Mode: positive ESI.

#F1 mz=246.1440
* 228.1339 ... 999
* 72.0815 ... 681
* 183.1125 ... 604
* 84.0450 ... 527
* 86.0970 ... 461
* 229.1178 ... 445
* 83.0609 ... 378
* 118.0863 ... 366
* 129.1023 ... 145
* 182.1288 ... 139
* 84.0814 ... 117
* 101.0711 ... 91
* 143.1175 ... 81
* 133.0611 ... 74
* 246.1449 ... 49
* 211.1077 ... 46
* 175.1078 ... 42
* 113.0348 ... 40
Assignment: Ion C10H20N3O4+, likely [M+H]+ of C10H19N3O4; structure open. Class: Carboxylic acids and derivatives. tR 140 s.
Annotated peaks: 72.0815 C4H10N+ | 83.0609 C4H7N2+ | 84.0450 C4H6NO+ | 84.0814 C5H10N+ | 86.0970 C5H12N+ | 101.0711 C4H9N2O+ | 118.0863 C5H12NO2+ | 129.1023 C6H13N2O+ | 133.0611 C4H9N2O3+ | 143.1175 C7H15N2O+ | 175.1078 C7H15N2O3+ (loss of C3H5NO) | 182.1288 C9H16N3O+ (loss of CH2O2 + H2O) | 183.1125 C9H15N2O2+ (loss of CH5NO2) | 211.1077 C10H15N2O3+ (loss of H2O + NH3) | 228.1339 C10H18N3O3+ (loss of H2O) | 246.1449 C10H20N3O4+ (precursor)
Chance of each structure for C10H19N3O4 [M+H]+: Glutaminyl-Valine, CC(C)C(NC(=O)C(N)CCC(N)=O)C(=O)O 45% | other 55%

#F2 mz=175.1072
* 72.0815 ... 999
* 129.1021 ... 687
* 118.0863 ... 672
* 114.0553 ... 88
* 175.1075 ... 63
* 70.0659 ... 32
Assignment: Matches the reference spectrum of Gly-Val. Formula C7H14N2O3, ion [M+H]+, structure CC(C)C(NC(=O)CN)C(=O)O. Ambiguous: CC(CC(N)=O)NC(C)C(=O)O fits too. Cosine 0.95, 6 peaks. tR 141 s.
Annotated peaks: 70.0659 C4H8N+ | 72.0815 C4H10N+ | 118.0863 C5H12NO2+ (loss of C2H3NO) | 129.1021 C6H13N2O+ (loss of CH2O2) | 175.1075 C7H15N2O3+ (precursor)

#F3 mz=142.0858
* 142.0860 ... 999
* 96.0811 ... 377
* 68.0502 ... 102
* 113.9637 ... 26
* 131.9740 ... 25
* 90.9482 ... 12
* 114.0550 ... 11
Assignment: Composition C7H12NO2+; not identified further. Class: Carboxylic acids and derivatives. tR 134 s.
Annotated peaks: 68.0502 C4H6N+ (loss of C3H6O2) | 96.0811 C6H10N+ (loss of CH2O2) | 142.0860 C7H12NO2+ (precursor)

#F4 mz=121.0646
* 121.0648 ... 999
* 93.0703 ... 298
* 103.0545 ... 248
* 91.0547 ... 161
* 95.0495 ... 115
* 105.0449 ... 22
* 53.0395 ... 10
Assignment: Composition C8H9O+; not identified further. tR 137 s.
Annotated peaks: 91.0547 C7H7+ (loss of CH2O) | 93.0703 C7H9+ (loss of CO) | 95.0495 C6H7O+ (loss of C2H2) | 103.0545 C8H7+ (loss of H2O) | 121.0648 C8H9O+ (precursor)

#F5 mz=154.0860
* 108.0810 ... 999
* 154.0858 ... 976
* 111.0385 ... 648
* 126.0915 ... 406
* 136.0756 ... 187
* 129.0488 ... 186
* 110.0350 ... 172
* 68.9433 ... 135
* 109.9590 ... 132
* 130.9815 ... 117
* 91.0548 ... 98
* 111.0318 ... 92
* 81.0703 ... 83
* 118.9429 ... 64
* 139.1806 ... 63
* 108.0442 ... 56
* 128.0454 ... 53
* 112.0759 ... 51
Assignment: Composition C8H12NO2+; not identified further. tR 156 s.
Annotated peaks: 81.0703 C6H9+ (loss of C2H3NO2) | 91.0548 C7H7+ (loss of CH5NO2) | 108.0442 C6H6NO+ (loss of C2H6O) | 108.0810 C7H10N+ (loss of CH2O2) | 112.0759 C6H10NO+ (loss of C2H2O) | 126.0915 C7H12NO+ (loss of CO) | 136.0756 C8H10NO+ (loss of H2O) | 154.0858 C8H12NO2+ (precursor)

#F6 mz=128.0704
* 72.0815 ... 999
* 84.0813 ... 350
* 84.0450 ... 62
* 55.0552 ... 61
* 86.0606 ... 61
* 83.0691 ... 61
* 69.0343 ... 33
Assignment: Composition C6H10NO2+; not identified further. tR 138 s.
Annotated peaks: 55.0552 C4H7+ (loss of C2H3NO2) | 72.0815 C4H10N+ (loss of C2O2) | 84.0450 C4H6NO+ (loss of C2H4O) | 84.0813 C5H10N+ (loss of CO2) | 86.0606 C4H8NO+ (loss of C2H2O)

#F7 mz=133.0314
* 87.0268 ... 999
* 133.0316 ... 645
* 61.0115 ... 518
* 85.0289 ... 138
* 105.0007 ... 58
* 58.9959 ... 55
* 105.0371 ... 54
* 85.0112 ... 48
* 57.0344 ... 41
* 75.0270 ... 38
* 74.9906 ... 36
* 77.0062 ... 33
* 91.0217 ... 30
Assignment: Ion C5H9O2S+, likely [M+H]+ of C5H8O2S; structure open. Class: Lactones. tR 134 s.
Annotated peaks: 57.0344 C3H5O+ (loss of C2H4OS) | 58.9959 C2H3S+ (loss of C3H6O2) | 61.0115 C2H5S+ (loss of C3H4O2) | 85.0112 C4H5S+ (loss of CH4O2) | 85.0289 C4H5O2+ (loss of CH4S) | 87.0268 C4H7S+ (loss of CH2O2) | 105.0007 C3H5O2S+ (loss of C2H4) | 105.0371 C4H9OS+ (loss of CO) | 133.0316 C5H9O2S+ (precursor)
Chance of each structure for C5H8O2S [M+H]+: 3-methylsulfanyloxolan-2-one, CSC1CCOC1=O 42% | other 58%

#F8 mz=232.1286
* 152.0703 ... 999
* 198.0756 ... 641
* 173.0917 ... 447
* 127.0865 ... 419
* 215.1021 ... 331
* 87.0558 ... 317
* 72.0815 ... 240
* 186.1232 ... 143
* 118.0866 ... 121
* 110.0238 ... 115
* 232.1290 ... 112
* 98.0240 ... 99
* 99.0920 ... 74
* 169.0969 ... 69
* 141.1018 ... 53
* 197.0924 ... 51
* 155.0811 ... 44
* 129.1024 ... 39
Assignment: Ion C9H18N3O4+, likely [M+H]+ of C9H17N3O4; structure open. Class: Carboxylic acids and derivatives. tR 160 s.
Annotated peaks: 72.0815 C4H10N+ | 87.0558 C3H7N2O+ | 98.0240 C4H4NO2+ | 99.0920 C5H11N2+ | 110.0238 C5H4NO2+ | 118.0866 C5H12NO2+ | 127.0865 C6H11N2O+ | 141.1018 C7H13N2O+ (loss of C2H5NO3) | 152.0703 C8H10NO2+ (loss of CH8N2O2) | 155.0811 C7H11N2O2+ (loss of C2H7NO2) | 169.0969 C8H13N2O2+ (loss of CH5NO2) | 173.0917 C7H13N2O3+ (loss of C2H5NO) | 197.0924 C9H13N2O3+ (loss of H2O + NH3) | 232.1290 C9H18N3O4+ (precursor)
Chance of each structure for C9H17N3O4 [M+H]+: Asn-Val, CC(C)C(NC(=O)C(N)CC(N)=O)C(=O)O 32% | other 68%

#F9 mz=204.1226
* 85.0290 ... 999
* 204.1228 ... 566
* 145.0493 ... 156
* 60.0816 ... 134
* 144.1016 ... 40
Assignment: Composition C9H18NO4+; not identified further. Class: Carboxylic acids and derivatives. tR 128 s.
Annotated peaks: 60.0816 C3H10N+ | 85.0290 C4H5O2+ | 145.0493 C6H9O4+ (loss of C3H9N) | 204.1228 C9H18NO4+ (precursor)

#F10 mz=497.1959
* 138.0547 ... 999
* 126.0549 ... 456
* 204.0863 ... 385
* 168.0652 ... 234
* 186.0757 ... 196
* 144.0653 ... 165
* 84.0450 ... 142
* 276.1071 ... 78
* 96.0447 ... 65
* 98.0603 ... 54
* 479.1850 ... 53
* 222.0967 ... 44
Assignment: [M+H]+, C19H32N2O13, CC(=O)NC1C(OC2C(CO)OC(O)C(NC(C)=O)C2OC(C)C(=O)O)OC(CO)C(O)C1O, (NAG)(NAM)-None [level 2]. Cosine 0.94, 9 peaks. tR 140 s.
Annotated peaks: 84.0450 C4H6NO+ | 98.0603 C5H8NO+ | 126.0549 C6H8NO2+ | 138.0547 C7H8NO2+ | 144.0653 C6H10NO3+ | 168.0652 C8H10NO3+ | 186.0757 C8H12NO4+ | 204.0863 C8H14NO5+ HexNAc oxonium

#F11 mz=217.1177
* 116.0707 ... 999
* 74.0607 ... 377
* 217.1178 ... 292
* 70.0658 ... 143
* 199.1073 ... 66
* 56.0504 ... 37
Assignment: Level 2: H-thr-pro-oh | C9H16N2O4 | [M+H]+ | CC(O)C(N)C(=O)N1CCCC1C(=O)O. Class: Carboxylic acids and derivatives. tR 133 s.
Annotated peaks: 56.0504 C3H6N+ | 70.0658 C4H8N+ pyrrolinium (proline/pyrrolidine immonium) | 74.0607 C3H8NO+ | 116.0707 C5H10NO2+ (*N1CCCC1C(=O)O) | 199.1073 C9H15N2O3+ (loss of H2O) | 217.1178 C9H17N2O4+ (precursor)

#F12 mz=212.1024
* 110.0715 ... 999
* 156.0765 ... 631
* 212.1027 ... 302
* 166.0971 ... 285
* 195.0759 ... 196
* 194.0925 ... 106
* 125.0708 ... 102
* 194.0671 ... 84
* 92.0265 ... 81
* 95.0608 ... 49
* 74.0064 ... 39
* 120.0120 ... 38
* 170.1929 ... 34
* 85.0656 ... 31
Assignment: Ion C9H14N3O3+, likely [M+H]+ of C9H13N3O3; structure open. Class: Carboxylic acids and derivatives. tR 125 s.
Annotated peaks: 95.0608 C5H7N2+ | 110.0715 C5H8N3+ | 125.0708 C6H9N2O+ (loss of C3H5NO2) | 156.0765 C6H10N3O2+ (loss of C3H4O) | 166.0971 C8H12N3O+ (loss of CH2O2) | 194.0925 C9H12N3O2+ (loss of H2O) | 212.1027 C9H14N3O3+ (precursor)

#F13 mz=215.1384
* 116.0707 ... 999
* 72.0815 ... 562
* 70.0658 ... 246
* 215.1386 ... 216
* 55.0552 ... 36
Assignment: Neutral formula C10H18N2O3 ([M+H]+); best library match Valylproline, SMILES CC(C)C(N)C(=O)N1CCCC1C(=O)O. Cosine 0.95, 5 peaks. tR 139 s.
Annotated peaks: 55.0552 C4H7+ | 70.0658 C4H8N+ pyrrolinium (proline/pyrrolidine immonium) | 72.0815 C4H10N+ valine immonium | 116.0707 C5H10NO2+ (*N1CCCC1C(=O)O) | 215.1386 C10H19N2O3+ (precursor)

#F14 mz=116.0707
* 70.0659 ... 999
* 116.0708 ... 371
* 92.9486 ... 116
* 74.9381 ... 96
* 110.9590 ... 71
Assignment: C5H9NO2, seen as [M+H]+; assigned to Proline, O=C(O)C1CCCN1. Class: Carboxylic acids and derivatives. tR 168 s.
Annotated peaks: 70.0659 C4H8N+ pyrrolinium (proline/pyrrolidine immonium) | 116.0708 C5H10NO2+ (precursor)
Chance of each structure for C5H9NO2 [M+H]+: Proline, O=C(O)C1CCCN1 97% | other 3%

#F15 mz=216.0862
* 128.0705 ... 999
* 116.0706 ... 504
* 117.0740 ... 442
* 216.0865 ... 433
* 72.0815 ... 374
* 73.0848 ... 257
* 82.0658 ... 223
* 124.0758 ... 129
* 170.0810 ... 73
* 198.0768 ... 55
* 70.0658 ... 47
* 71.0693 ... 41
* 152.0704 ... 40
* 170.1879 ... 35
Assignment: Ion C9H14NO5+, likely [M+H]+ of C9H13NO5; structure open. Class: Carboxylic acids and derivatives. tR 143 s.
Annotated peaks: 70.0658 C4H8N+ | 72.0815 C4H10N+ | 82.0658 C5H8N+ | 116.0706 C5H10NO2+ | 124.0758 C7H10NO+ (loss of C2H4O4) | 128.0705 C6H10NO2+ (loss of C3H4O3) | 152.0704 C8H10NO2+ (loss of CH2O2 + H2O) | 170.0810 C8H12NO3+ (loss of CH2O2) | 198.0768 C9H12NO4+ (loss of H2O) | 216.0865 C9H14NO5+ (precursor)
Chance of each structure for C9H13NO5 [M+H]+: O=C(O)C(=O)CCN1CCCC1C(=O)O (in silico) 18% | Succinyl-L-proline, O=C(O)CCC(=O)N1CCCC1C(=O)O 7% | other 75%

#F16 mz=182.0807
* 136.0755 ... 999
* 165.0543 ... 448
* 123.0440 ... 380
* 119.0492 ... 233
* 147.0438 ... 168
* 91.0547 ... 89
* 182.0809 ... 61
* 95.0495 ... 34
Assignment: Composition C9H12NO3+; not identified further. Class: Carboxylic acids and derivatives. tR 137 s.
Annotated peaks: 91.0547 C7H7+ (loss of C2H5NO3) | 119.0492 C8H7O+ (loss of CH5NO2) | 123.0440 C7H7O2+ (loss of C2H5NO) | 136.0755 C8H10NO+ (loss of CH2O2) | 147.0438 C9H7O2+ (loss of H2O + NH3) | 165.0543 C9H9O3+ (loss of NH3) | 182.0809 C9H12NO3+ (precursor)

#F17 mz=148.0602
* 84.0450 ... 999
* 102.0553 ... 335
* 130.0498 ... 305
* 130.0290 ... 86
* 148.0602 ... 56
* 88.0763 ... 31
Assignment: [M+H]+ of glutamic acid (C5H9NO4); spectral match. NC(CCC(=O)O)C(=O)O. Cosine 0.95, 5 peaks. tR 145 s.
Annotated peaks: 84.0450 C4H6NO+ (loss of CH2O2 + H2O) | 102.0553 C4H8NO2+ (loss of CH2O2) | 130.0498 C5H8NO3+ (loss of H2O) | 148.0602 C5H10NO4+ (precursor)

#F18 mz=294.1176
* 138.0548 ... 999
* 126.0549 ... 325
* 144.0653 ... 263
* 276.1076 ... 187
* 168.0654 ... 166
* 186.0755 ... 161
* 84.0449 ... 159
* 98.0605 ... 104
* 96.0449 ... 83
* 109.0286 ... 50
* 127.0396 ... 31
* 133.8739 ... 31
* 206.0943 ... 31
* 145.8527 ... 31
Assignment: Putatively N-Acetylmuramic Acid (C11H19NO8, [M+H]+): CC(O)=NC1C(O)OC(CO)C(O)C1OC(C)C(=O)O. Belongs to Organic oxygen compounds / Organooxygen compounds. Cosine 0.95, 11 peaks. tR 161 s.
Annotated peaks: 84.0449 C4H6NO+ | 96.0449 C5H6NO+ | 98.0605 C5H8NO+ | 109.0286 C6H5O2+ | 126.0549 C6H8NO2+ | 127.0396 C6H7O3+ | 138.0548 C7H8NO2+ | 144.0653 C6H10NO3+ | 168.0654 C8H10NO3+ | 276.1076 C11H18NO7+ (loss of H2O)

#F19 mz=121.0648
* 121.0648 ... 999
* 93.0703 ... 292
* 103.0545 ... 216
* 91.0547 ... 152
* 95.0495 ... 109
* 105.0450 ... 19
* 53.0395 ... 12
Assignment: Composition C8H9O+; not identified further. tR 161 s.
Annotated peaks: 53.0395 C4H5+ (loss of C4H4O) | 91.0547 C7H7+ (loss of CH2O) | 93.0703 C7H9+ (loss of CO) | 95.0495 C6H7O+ (loss of C2H2) | 103.0545 C8H7+ (loss of H2O) | 121.0648 C8H9O+ (precursor)

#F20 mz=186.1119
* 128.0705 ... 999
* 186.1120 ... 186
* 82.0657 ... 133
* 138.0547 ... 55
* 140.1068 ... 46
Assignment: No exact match. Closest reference: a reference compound, CCC(C)C(NC(C)CC(C)=O)C(=O)O ([M+H]+ 216.1594), shifted by -30.0470 (-C2H6). Likely C9H15NO3, observed as [M+H]+. Treat the relationship as a lead only. tR 139 s.
Annotated peaks: 82.0657 C5H8N+ | 128.0705 C6H10NO2+ (loss of C3H6O) | 140.1068 C8H14NO+ (loss of CH2O2) | 186.1120 C9H16NO3+ (precursor)

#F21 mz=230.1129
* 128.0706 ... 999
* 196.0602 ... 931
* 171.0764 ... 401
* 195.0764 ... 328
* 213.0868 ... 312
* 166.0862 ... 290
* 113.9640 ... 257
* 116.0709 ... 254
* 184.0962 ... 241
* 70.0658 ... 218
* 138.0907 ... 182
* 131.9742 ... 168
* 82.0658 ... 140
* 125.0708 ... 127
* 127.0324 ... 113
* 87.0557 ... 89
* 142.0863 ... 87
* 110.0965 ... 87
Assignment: Ion C9H16N3O4+, likely [M+H]+ of C9H15N3O4; structure open. Class: Carboxylic acids and derivatives. tR 126 s.
Annotated peaks: 70.0658 C4H8N+ | 82.0658 C5H8N+ | 87.0557 C3H7N2O+ | 110.0965 C7H12N+ | 116.0709 C5H10NO2+ | 125.0708 C6H9N2O+ | 128.0706 C6H10NO2+ | 142.0863 C7H12NO2+ (loss of C2H4N2O2) | 171.0764 C7H11N2O3+ (loss of C2H5NO) | 195.0764 C9H11N2O3+ (loss of H2O + NH3) | 213.0868 C9H13N2O4+ (loss of NH3)
Chance of each structure for C9H15N3O4 [M+H]+: asparagylproline, NC(=O)CC(N)C(=O)N1CCCC1C(=O)O 36% | other 64%

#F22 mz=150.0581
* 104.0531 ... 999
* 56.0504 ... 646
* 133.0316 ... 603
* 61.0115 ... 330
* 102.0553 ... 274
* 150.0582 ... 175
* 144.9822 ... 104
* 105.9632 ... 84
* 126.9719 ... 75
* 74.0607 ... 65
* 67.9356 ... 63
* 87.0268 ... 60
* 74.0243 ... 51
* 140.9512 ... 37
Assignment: Neutral formula C5H11NO2S ([M+H]+); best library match Methionine, SMILES C(CC(N)C(=O)O)SC. Class: Organic acids and derivatives / Carboxylic acids and derivatives. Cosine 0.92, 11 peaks. tR 154 s.
Annotated peaks: 56.0504 C3H6N+ (loss of C2H6O2S) | 61.0115 C2H5S+ (loss of C3H7NO2) | 74.0243 C2H4NO2+ (loss of C3H8S) | 74.0607 C3H8NO+ (loss of C2H4OS) | 87.0268 C4H7S+ (loss of CH5NO2) | 102.0553 C4H8NO2+ (loss of CH4S) | 104.0531 C4H10NS+ (loss of CH2O2) | 133.0316 C5H9O2S+ (loss of NH3) | 150.0582 C5H12NO2S+ (precursor)

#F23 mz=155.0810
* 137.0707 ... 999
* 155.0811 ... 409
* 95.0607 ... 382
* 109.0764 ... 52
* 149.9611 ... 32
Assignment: Ion C7H11N2O2+, likely [M+H]+ of C7H10N2O2; structure open. tR 125 s.
Annotated peaks: 95.0607 C5H7N2+ (loss of C2H4O2) | 109.0764 C6H9N2+ (loss of CH2O2) | 137.0707 C7H9N2O+ (loss of H2O) | 155.0811 C7H11N2O2+ (precursor)

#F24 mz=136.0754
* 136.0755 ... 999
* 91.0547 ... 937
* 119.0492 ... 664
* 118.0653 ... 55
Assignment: Composition C8H10NO+; not identified further. Possibly formed in the source. tR 160 s.
Annotated peaks: 91.0547 C7H7+ (loss of CH3NO) | 118.0653 C8H8N+ (loss of H2O) | 119.0492 C8H7O+ (loss of NH3) | 136.0755 C8H10NO+ (precursor)

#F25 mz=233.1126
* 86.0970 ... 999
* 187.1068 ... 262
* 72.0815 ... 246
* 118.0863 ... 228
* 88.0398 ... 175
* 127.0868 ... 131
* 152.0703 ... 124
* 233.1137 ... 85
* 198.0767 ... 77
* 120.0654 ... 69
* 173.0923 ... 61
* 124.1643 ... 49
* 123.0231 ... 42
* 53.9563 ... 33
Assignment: Ion C9H17N2O5+, likely [M+H]+ of C9H16N2O5; structure open. Class: Carboxylic acids and derivatives. tR 171 s.
Annotated peaks: 72.0815 C4H10N+ | 86.0970 C5H12N+ | 88.0398 C3H6NO2+ | 118.0863 C5H12NO2+ | 120.0654 C4H10NO3+ | 127.0868 C6H11N2O+ | 152.0703 C8H10NO2+ (loss of CH7NO3) | 173.0923 C7H13N2O3+ (loss of C2H4O2) | 198.0767 C9H12NO4+ (loss of H2O + NH3) | 233.1137 C9H17N2O5+ (precursor)
Chance of each structure for C9H16N2O5 [M+H]+: Aspartyl-Valine, CC(C)C(NC(=O)C(N)CC(=O)O)C(=O)O 18% | other 82%

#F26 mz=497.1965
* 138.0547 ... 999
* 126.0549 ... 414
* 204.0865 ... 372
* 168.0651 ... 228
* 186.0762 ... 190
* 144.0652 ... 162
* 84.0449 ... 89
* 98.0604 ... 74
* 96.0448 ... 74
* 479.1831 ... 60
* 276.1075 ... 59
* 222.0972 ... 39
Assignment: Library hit: (NAG)(NAM)-None; C19H32N2O13; [M+H]+; CC(=O)NC1C(OC2C(CO)OC(O)C(NC(C)=O)C2OC(C)C(=O)O)OC(CO)C(O)C1O. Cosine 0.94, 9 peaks. tR 161 s.
Annotated peaks: 84.0449 C4H6NO+ | 98.0604 C5H8NO+ | 126.0549 C6H8NO2+ | 138.0547 C7H8NO2+ | 144.0652 C6H10NO3+ | 168.0651 C8H10NO3+ | 186.0762 C8H12NO4+ | 204.0865 C8H14NO5+ HexNAc oxonium | 276.1075 C11H18NO7+ (*C1C(CO)OC(O)C(NC(C)=O)C1OC(C)C(=O)O)

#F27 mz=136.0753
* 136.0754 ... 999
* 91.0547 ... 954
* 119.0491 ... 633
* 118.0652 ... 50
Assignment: Composition C8H10NO+; not identified further. Possibly formed in the source. tR 137 s.
Annotated peaks: 91.0547 C7H7+ (loss of CH3NO) | 118.0652 C8H8N+ (loss of H2O) | 119.0491 C8H7O+ (loss of NH3) | 136.0754 C8H10NO+ (precursor)

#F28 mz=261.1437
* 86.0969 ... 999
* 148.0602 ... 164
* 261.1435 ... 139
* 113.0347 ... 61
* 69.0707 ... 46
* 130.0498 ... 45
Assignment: [M+H]+ of Leu-Glu (C11H20N2O5); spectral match. CC(C)CC(N)C(=O)NC(CCC(=O)O)C(=O)O Ambiguous: Isoleucylglutamate (CCC(C)C(N)C(=O)NC(CCC(=O)O)C(=O)O) fits too. tR 139 s.
Annotated peaks: 69.0707 C5H9+ | 86.0969 C5H12N+ | 130.0498 C5H8NO3+ | 148.0602 C5H10NO4+ | 261.1435 C11H21N2O5+ (precursor)

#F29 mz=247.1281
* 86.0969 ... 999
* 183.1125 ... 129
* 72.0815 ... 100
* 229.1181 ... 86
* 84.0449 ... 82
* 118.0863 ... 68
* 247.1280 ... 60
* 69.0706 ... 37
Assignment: Ion C10H19N2O5+, likely [M+H]+ of C10H18N2O5; structure open. Class: Carboxylic acids and derivatives. tR 138 s.
Annotated peaks: 72.0815 C4H10N+ | 84.0449 C4H6NO+ | 86.0969 C5H12N+ | 118.0863 C5H12NO2+ | 183.1125 C9H15N2O2+ (loss of CH2O2 + H2O) | 229.1181 C10H17N2O4+ (loss of H2O) | 247.1280 C10H19N2O5+ (precursor)
Chance of each structure for C10H18N2O5 [M+H]+: Ile-Asp, CCC(C)C(N)C(=O)NC(CC(=O)O)C(=O)O 14% | Leu-Asp, CC(C)CC(N)C(=O)NC(CC(=O)O)C(=O)O 12% | Asp-Ile, CCC(C)C(NC(=O)C(N)CC(=O)O)C(=O)O 3% | other 71%

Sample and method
MS platform: Q Exactive
Study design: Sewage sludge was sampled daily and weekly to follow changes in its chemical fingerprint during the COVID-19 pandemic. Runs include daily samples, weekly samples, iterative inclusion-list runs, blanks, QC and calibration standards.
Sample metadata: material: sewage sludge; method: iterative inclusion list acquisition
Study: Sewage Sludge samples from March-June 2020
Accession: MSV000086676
